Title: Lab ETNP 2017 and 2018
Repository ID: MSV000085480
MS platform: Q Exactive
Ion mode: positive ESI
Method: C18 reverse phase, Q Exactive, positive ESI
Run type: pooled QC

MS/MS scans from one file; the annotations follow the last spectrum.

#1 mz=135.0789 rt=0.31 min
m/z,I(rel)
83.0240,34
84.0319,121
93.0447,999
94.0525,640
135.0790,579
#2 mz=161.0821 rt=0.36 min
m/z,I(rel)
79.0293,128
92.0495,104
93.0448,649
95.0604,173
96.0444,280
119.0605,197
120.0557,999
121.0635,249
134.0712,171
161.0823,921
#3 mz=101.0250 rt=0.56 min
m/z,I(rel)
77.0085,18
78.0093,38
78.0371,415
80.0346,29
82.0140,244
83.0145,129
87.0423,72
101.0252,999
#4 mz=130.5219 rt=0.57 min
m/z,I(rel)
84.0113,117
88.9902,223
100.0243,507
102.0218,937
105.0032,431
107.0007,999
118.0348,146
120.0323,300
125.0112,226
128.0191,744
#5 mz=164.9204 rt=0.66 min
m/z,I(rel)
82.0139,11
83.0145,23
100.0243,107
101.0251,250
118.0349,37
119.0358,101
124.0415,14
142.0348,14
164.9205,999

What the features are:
1 (135.0789): No annotation.
2 (161.0821): Ion formula C8H9N4+; adduct and structure open. (p = 1.00).
Peak formulas, by exact mass: 79.0293: C4H3N2+; 92.0495: C6H6N+; 93.0448: C5H5N2+; 95.0604: C5H7N2+; 119.0605: C7H7N2+; 120.0557: C6H6N3+; 121.0635: C6H7N3+•; 134.0712: C7H8N3+; 161.0823: C8H9N4+ precursor
3 (101.0250): Unassigned.
4 (130.5219): Unknown.
5 (164.9204): No annotation.
